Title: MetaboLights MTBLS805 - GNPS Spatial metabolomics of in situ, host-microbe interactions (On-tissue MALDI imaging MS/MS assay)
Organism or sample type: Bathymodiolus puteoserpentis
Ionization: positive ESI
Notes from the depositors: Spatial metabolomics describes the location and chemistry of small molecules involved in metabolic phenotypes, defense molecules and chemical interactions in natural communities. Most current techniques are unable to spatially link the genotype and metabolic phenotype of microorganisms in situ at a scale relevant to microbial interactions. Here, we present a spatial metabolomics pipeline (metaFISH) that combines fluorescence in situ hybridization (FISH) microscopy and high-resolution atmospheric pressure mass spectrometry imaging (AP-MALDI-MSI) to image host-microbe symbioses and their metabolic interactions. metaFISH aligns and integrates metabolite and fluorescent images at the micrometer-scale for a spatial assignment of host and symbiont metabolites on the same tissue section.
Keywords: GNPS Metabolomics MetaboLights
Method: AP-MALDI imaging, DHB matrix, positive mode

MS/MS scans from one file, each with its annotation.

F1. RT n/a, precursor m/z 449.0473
159.0055	57.5 C7H4NaO3+
176.0081	6.7 C7H5NaO4+•
177.0159	4.1 C7H6NaO4+
295.0207	21.2 C14H8NaO6+
312.0233	9.6 C14H9NaO7+•
313.0312	49.4 C14H10NaO7+
449.0471	100.0 precursor
Which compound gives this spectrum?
C21H14NaO10+; most likely C21H14O10 as [M+Na]+. No structure assigned. Estimated probability 0.95.

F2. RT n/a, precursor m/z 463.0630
110.0058	4.6
114.0309	5.1
115.1245	4.7
115.8714	5.0
127.8271	4.8
133.0400	5.1
139.0800	5.0
141.9107	5.3
150.1736	6.4
159.0055	57.0 C7H4NaO3+
173.0210	51.0 C8H6NaO3+
193.9713	5.4
229.2611	5.0
252.0983	5.5
256.7989	5.3
286.6866	5.1
309.0365	7.2 C15H10NaO6+
313.0313	23.4 C14H10NaO7+
327.0469	40.9 C15H12NaO7+
358.6559	6.0
363.1948	5.4
407.6978	5.1
429.7314	5.6
439.4424	5.3
445.0657	5.0
450.4446	5.2
454.9329	6.1
463.0625	100.0 precursor
Best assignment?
C22H16NaO10+; most likely C22H16O10 as [M+Na]+. No structure assigned. Estimated probability 0.92.

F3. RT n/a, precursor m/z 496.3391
104.1077	63.1 C5H14NO+
112.0315	6.2
138.9786	6.0 C2H4O5P+
144.8247	5.7
145.8865	6.5
160.8751	5.9
166.9803	5.3
184.0733	100.0 C5H15NO4P+
201.8328	6.0
205.7980	5.1
209.1318	5.7 C16H17+
261.8206	6.0
277.0139	5.3
279.8828	6.3
292.0212	6.2
317.9339	5.9
349.2653	5.5
351.2528	5.3 C21H35O4+
380.3900	6.3
456.8663	5.6
472.1236	6.5
473.0275	7.1
475.0144	6.8
478.3290	10.6 C24H49NO6P+ loss of H2O
485.9118	5.8
488.3394	5.4
491.2935	9.0
496.3385	59.4 precursor
Which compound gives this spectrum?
lysophosphatidylcholine; LPC 16:0; C24H50NO7P; [M+H]+.

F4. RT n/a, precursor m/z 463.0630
101.0080	2.1
115.0556	2.3
124.0957	3.0
152.0238	2.3 C9H5NaO+•
159.0054	22.7 C7H4NaO3+
162.8472	2.8
170.8519	2.7
173.0210	17.1 C8H6NaO3+
259.9817	2.6
295.0208	4.4 C14H8NaO6+
300.9196	2.7
304.9534	2.6
312.0230	3.1
313.0311	16.0 C14H10NaO7+
324.9175	2.6
326.0389	4.4 C15H11NaO7+•
327.0468	22.9 C15H12NaO7+
348.3955	2.5
372.6585	2.4
383.3680	2.6
388.6724	2.6
457.5139	3.3
463.0625	100.0 precursor
Which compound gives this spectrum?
C22H16NaO10+; most likely C22H16O10 as [M+Na]+. No structure assigned. Estimated probability 0.93.

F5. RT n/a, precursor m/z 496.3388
104.1076	78.8 C5H14NO+
184.0733	100.0 C5H15NO4P+
478.3274	15.6
496.3385	63.2 precursor
What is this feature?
Fragments are those of a lysophosphatidylcholine. Mass fits LPC 16:0, C24H50NO7P, as [M+H]+.

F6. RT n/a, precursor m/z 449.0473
159.0054	67.9 C7H4NaO3+
176.0080	4.2
177.0159	10.6 C7H6NaO4+
295.0206	23.8 C14H8NaO6+
312.0233	3.2
313.0311	63.7 C14H10NaO7+
449.0467	100.0 precursor
What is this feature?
C21H14NaO10+; most likely C21H14O10 as [M+Na]+. No structure assigned. Estimated probability 0.96.

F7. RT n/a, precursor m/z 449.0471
105.0935	2.6
145.8252	2.8
155.9392	2.9
159.0054	46.5 C7H4NaO3+
160.8929	2.6
173.2250	2.9
176.0080	3.0
177.0159	4.3 C7H6NaO4+
182.0587	2.7
188.0749	2.7
193.1498	2.8
216.9796	3.0
228.9439	2.6
244.3033	3.5
283.7610	2.8
295.0206	15.3 C14H8NaO6+
304.2897	2.7
310.1772	2.6
312.0234	14.5 C14H9NaO7+•
313.0312	62.9 C14H10NaO7+
314.0341	3.1
319.2514	2.9
334.7553	2.9
352.4120	3.2
365.8470	2.8
385.2872	3.2
388.2696	2.6
395.9618	2.9
401.7307	2.6
421.8780	2.9
428.9150	2.7
430.4867	3.1
449.0468	100.0 precursor
Annotation?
C21H14NaO10+; most likely C21H14O10 as [M+Na]+. No structure assigned. Estimated probability 0.94.

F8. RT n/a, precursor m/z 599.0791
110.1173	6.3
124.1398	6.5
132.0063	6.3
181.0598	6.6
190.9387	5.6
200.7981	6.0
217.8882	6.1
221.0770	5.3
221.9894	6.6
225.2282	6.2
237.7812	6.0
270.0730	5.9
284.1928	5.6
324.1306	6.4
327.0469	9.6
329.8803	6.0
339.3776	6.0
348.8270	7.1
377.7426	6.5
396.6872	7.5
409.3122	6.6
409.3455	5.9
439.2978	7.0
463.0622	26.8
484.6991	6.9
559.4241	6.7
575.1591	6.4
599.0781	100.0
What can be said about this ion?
No confident match or formula.

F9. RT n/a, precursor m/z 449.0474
159.0054	100.0 C7H4NaO3+
176.0080	15.9 C7H5NaO4+•
177.0159	14.4 C7H6NaO4+
295.0206	20.2 C14H8NaO6+
312.0234	8.1
313.0312	34.1 C14H10NaO7+
449.0468	22.5 precursor
Annotation?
C21H14NaO10+; most likely C21H14O10 as [M+Na]+. No structure assigned. Estimated probability 0.97.

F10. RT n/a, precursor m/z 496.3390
104.1077	55.0 C5H14NO+
184.0734	100.0 C5H15NO4P+
355.4226	4.0
478.3280	7.4 C24H49NO6P+ loss of H2O
496.3388	72.5 precursor
What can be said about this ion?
Lipid: LPC 16:0 (C24H50NO7P, [M+H]+).

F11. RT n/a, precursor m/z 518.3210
104.1076	100.0 C5H14NO+
146.9820	15.0 C2H5NaO4P+
313.2729	12.5 C19H37O3+
458.2347	7.4
459.2470	88.7 C21H41NaO7P+ loss of C3H9N
460.2504	5.0
518.3204	81.3 precursor
Annotation?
C24H50NO7P, seen as [M+Na]+: LPC 16:0.

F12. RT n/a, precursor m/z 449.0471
159.0054	100.0 C7H4NaO3+
176.0080	5.3
177.0160	14.9 C7H6NaO4+
295.0205	28.2 C14H8NaO6+
312.0232	10.5 C14H9NaO7+•
313.0311	56.4 C14H10NaO7+
449.0470	49.5 precursor
Identity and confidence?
C21H14NaO10+; most likely C21H14O10 as [M+Na]+. No structure assigned. Class: Depsides and depsidones. Estimated probability 0.96.

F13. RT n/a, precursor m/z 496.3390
104.1076	63.6 C5H14NO+
184.0733	100.0 C5H15NO4P+
185.0768	6.2
478.3278	20.4
496.3386	77.1 precursor
Annotation?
Fragments are those of a lysophosphatidylcholine. Mass fits LPC 16:0, C24H50NO7P, as [M+H]+.

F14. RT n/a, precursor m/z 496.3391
104.1076	31.4 C5H14NO+
184.0733	43.8 C5H15NO4P+
478.3282	12.2 C24H49NO6P+ loss of H2O
496.3385	100.0 precursor
Identity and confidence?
Fragments are those of a lysophosphatidylcholine. Mass fits LPC 16:0, C24H50NO7P, as [M+H]+. Branching and the place of the chain on the backbone are not determined.

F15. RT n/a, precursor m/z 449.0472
159.0056	100.0 C7H4NaO3+
176.0081	14.9 C7H5NaO4+•
177.0161	10.4 C7H6NaO4+
295.0207	27.6 C14H8NaO6+
312.0233	20.5 C14H9NaO7+•
313.0313	72.8 C14H10NaO7+
449.0473	91.8 precursor
Best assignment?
C21H14NaO10+; most likely C21H14O10 as [M+Na]+. No structure assigned. Estimated probability 0.98.

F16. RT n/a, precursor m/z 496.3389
104.1077	66.0 C5H14NO+
125.0004	4.0 C2H6O4P+
184.0734	100.0 C5H15NO4P+
478.3279	8.8 C24H49NO6P+ loss of H2O
496.3386	17.7 precursor
What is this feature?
lysophosphatidylcholine; LPC 16:0; C24H50NO7P; [M+H]+.

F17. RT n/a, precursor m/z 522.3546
104.1076	45.4 C5H14NO+
112.9834	4.2
118.1470	4.3
119.8950	4.6
139.1386	4.4
156.0504	4.1
157.0446	4.2
179.0650	4.6
179.7954	4.6
184.0733	100.0 C5H15NO4P+
198.8699	5.2
265.9500	5.7
271.1647	5.2
291.7126	4.1
317.9449	5.3
358.6933	5.5
386.9843	6.8
387.8763	4.4
403.8270	5.0
409.0333	4.6
433.1744	4.5
435.9666	4.3
458.6865	4.5
482.0877	4.4
510.3306	5.4
513.3705	4.8
522.3544	62.4 precursor
What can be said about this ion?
Lipid: LPC 18:1 (C26H52NO7P, [M+H]+).

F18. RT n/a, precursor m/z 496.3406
104.1076	39.2 C5H14NO+
108.0427	5.0
112.9777	5.8
118.0677	5.2
127.9930	4.7
132.0851	4.4
184.0735	100.0 C5H15NO4P+
195.1648	5.0
232.8230	4.6
390.9164	6.0
409.4999	5.3
484.3169	5.1
496.3387	22.7 precursor
Best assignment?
Lipid: LPC 16:0 (C24H50NO7P, [M+H]+).
